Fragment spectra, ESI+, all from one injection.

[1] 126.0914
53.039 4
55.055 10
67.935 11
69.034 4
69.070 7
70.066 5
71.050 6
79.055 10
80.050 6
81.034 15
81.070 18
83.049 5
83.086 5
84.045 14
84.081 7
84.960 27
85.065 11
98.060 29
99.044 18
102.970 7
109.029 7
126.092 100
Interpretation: Ion formula C7H12NO+; adduct and structure open. Eluted at 5.2 min.

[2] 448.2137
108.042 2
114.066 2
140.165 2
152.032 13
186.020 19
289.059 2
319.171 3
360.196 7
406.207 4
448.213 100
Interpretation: Assigned ions: 360.196 C19H31NNaO2S+, 186.020 C5H9NNaO3S+, 152.032 C5H7NNaO3+. Ion C22H35NNaO5S+, likely [M+Na]+ of C22H35NO5S; structure open. Class: Carboxylic acids and derivatives. Eluted at 5.2 min.

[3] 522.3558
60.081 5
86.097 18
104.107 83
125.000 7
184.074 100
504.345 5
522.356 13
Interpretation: [M+H]+ of LPC 18:1, C26H52NO7P (rule-based lipid annotation). Eluted at 5.2 min.

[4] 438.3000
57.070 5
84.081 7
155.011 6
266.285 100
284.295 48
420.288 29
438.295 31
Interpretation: Lipid LPE O-16:1 (C21H44NO6P, [M+H]+), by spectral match. Class: ether lysophosphatidylethanolamine. Eluted at 5.2 min.

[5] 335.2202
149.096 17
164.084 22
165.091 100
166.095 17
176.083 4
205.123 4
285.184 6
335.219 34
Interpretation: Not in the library, but it fragments like 5'-Carboxy-alpha-chromanol (Cc1c(C)c2c(c(C)c1O)CCC(C)(CCCC(C)C(=O)O)O2) offset by +14.0157 = +CH2. Likely C20H30O4, observed as [M+H]+. The formula is firmer than the structure. Eluted at 5.3 min.

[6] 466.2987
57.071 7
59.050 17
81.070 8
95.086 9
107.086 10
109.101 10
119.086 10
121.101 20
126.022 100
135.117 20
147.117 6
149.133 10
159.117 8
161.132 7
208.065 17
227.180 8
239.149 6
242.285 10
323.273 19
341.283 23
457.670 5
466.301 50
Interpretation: Fragment formulas: 341.283 C24H37O+, 126.022 C2H8NO3S+, 121.101 C9H13+. Ion formula C26H44NO4S+; adduct and structure open. Class: Steroids and steroid derivatives. Eluted at 5.3 min.

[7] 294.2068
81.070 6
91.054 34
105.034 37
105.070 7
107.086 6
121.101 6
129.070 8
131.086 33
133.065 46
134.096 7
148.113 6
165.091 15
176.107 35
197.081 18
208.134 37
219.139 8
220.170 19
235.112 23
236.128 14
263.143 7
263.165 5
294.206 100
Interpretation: Peaks explained: 208.134 C12H18NO2+, 133.065 C9H9O+, 105.034 C7H5O+. Ion formula C17H28NO3+; adduct and structure open. Eluted at 5.3 min.

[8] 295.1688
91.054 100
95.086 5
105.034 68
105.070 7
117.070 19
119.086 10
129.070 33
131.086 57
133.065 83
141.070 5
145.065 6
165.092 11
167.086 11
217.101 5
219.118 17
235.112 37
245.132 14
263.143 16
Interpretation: Ion C20H23O2+, likely [M+H]+ of C20H22O2; structure open. Eluted at 5.4 min.

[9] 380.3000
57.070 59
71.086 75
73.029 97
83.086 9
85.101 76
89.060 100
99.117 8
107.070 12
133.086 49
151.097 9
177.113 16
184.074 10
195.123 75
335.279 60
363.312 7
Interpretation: Ion C19H42NO6+, likely [M+NH4]+ of C19H38O6; structure open. Class: Carboxylic acids and derivatives. Eluted at 5.4 min.
Possible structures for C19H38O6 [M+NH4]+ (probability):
  CCCCCCCCCCOCCOCCOCCOCCOC=O (in silico) 18%
  not listed 82%

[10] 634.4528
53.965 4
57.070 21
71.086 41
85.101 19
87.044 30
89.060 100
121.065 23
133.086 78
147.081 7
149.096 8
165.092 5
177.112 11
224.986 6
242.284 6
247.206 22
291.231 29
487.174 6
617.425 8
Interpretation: Level 2: Nonoxynol-9 | C33H60O10 | [M+NH4]+ | CCCCCCCCCc1ccc(OCCOCCOCCOCCOCCOCCOCCOCCOCCO)cc1. Class: Phenol ethers. Eluted at 5.4 min.

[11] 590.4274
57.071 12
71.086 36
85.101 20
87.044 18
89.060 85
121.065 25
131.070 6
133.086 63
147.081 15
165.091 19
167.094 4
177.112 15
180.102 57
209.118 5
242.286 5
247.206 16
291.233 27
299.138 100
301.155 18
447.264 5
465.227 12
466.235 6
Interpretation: Assigned ions: 291.233 C19H31O2+, 180.102 C10H14NO2+, 71.086 C5H11+. Ion formula C31H60NO9+; adduct and structure open. Class: Phenol ethers. Eluted at 5.4 min.

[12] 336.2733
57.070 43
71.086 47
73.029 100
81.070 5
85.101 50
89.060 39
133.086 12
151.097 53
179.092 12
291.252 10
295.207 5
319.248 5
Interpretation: Ion C17H38NO5+, likely [M+NH4]+ of C17H34O5; structure open. Eluted at 5.4 min.
Possible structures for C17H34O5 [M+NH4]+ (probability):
  CCCCCCCCCCOCCOCCOCCOC=O (in silico) 19%
  not listed 81%

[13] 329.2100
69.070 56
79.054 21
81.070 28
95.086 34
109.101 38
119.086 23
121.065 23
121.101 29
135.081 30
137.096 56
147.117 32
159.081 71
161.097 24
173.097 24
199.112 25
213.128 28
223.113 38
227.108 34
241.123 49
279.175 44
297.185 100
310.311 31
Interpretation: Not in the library, but it fragments like 4-Oxoretinoic acid (CC(C=CC1=C(C)C(=O)CCC1(C)C)=CC=CC(C)=CC(=O)O) offset by +14.0157 = +CH2. Ion C21H29O3+, neutral C21H28O3. Probably one more CH2 (methylated form or homolog); the site is not known. The link is tentative. Eluted at 5.4 min.

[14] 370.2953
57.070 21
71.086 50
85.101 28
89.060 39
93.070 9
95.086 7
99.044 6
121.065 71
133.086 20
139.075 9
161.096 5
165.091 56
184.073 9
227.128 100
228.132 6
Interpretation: Ion C21H40NO4+, likely [M+NH4]+ of C21H36O4; structure open. Class: Phenol ethers. Eluted at 5.4 min.
Possible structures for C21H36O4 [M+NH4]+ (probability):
  CCCCCCC(C)(C)c1ccc(OCCOCCOCCO)cc1 30%
  not listed 70%

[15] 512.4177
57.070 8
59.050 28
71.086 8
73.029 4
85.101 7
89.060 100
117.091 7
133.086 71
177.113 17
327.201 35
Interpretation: Peaks explained: 327.201 C14H31O8+, 133.086 C6H13O3+, 89.060 C4H9O2+. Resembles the [M+NH4]+ spectrum of Polidocanol (CCCCCCCCCCCCOCCOCCOCCOCCOCCOCCOCCOCCOCCO, m/z 600.4681); the precursor differs by -C4H8O2. So [M+NH4]+ of C26H54O8. The scaffold is a hypothesis. Eluted at 5.4 min.

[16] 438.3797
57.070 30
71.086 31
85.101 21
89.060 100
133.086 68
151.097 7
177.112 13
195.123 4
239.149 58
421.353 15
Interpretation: Fragments: 421.353 C23H49O6+, 239.149 C10H23O6+, 151.097 C6H15O4+, 85.101 C6H13+, 71.086 C5H11+, 57.070 C4H9+. Ion C23H52NO6+, likely [M+NH4]+ of C23H48O6; structure open. Class: Organooxygen compounds. Eluted at 5.5 min.
Possible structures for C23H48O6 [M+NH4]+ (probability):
  2-[2-[2-[2-(2-tridecoxyethoxy)ethoxy]ethoxy]ethoxy]ethanol, CCCCCCCCCCCCCOCCOCCOCCOCCOCCO 30%
  CCCCCCCCCCCC(C)OCCOCCOCCOCCOCCO (in silico) 7%
  not listed 63%

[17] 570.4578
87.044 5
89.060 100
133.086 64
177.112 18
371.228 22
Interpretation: Fragments: 371.228 C16H35O9+, 177.112 C8H17O4+, 133.086 C6H13O3+, 89.060 C4H9O2+, 87.044 C4H7O2+. Ion C29H64NO9+, likely [M+NH4]+ of C29H60O9; structure open. Class: Organooxygen compounds. Eluted at 5.6 min.
Possible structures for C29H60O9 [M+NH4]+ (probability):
  CCCCCCCCCCCC(C)OCCOCCOCCOCCOCCOCCOCCOCCO 26%
  CCCCCCCCCCCCCOCCOCCOCCOCCOCCOCCOCCOCCO 14%
  CCCCCCCCCCC(CC)OCCOCCOCCOCCOCCOCCOCCOCCO (in silico) 4%
  CCCCCCC(CCCCCC)OCCOCCOCCOCCOCCOCCOCCOCCO (in silico) 3%
  not listed 53%

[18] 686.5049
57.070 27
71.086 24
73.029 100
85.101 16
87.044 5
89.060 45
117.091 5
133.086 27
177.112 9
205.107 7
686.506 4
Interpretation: Ion C34H72NO12+, likely [M+NH4]+ of C34H68O12; structure open. Class: Carboxylic acids and derivatives. Eluted at 5.6 min.
Possible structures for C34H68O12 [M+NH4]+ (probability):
  CCCCCCCCCCCCCOCCOCCOCCOCCOCCOCCOCCOCCOCCOCCC(=O)O 17%
  CCCCCCCCCCCCCOCCOCCOCCOCCOCCOCCOCCOCCOCCOCCOC=O (in silico) 12%
  not listed 71%

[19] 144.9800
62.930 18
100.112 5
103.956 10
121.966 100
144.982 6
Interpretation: Unassigned. Eluted at 5.7 min.

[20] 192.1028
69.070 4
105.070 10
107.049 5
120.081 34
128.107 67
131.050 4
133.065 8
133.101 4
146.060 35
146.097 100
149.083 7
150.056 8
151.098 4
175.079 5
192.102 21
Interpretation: Peaks explained: 146.097 C10H12N+, 146.060 C9H8NO+, 120.081 C8H10N+. Ion formula C11H14NO2+; adduct and structure open. Eluted at 5.8 min.

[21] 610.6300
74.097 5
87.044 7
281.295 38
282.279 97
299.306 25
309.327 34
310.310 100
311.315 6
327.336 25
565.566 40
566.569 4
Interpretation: No confident match or formula. Eluted at 6.2 min.

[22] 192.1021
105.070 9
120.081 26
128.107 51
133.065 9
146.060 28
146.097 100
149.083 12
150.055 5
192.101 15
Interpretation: Assigned ions: 146.097 C10H12N+, 146.060 C9H8NO+, 120.081 C8H10N+. Ion formula C11H14NO2+; adduct and structure open. Eluted at 6.3 min.

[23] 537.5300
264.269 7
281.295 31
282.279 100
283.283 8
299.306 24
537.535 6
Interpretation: Unknown. Eluted at 6.6 min.

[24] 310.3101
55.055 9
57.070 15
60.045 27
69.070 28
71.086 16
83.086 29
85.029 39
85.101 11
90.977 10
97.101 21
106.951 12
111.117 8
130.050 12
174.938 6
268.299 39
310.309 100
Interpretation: Ion formula C20H40NO+; adduct and structure open. Possibly formed in the source. Eluted at 6.8 min.

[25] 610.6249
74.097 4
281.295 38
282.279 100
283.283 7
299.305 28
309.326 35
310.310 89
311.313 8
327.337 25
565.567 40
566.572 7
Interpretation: Ion formula C38H80N3O2+; adduct and structure open. Another ion of the same compound would help confirm this. Eluted at 7.1 min.

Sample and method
Organism or sample type: Homo sapiens
MS platform: Q Exactive
Run details: method: C18 positive ESI, Q Exactive; material: urine; clinical group: healthy; extract: methanol
Dataset: Amerindians UrbanizationGradient
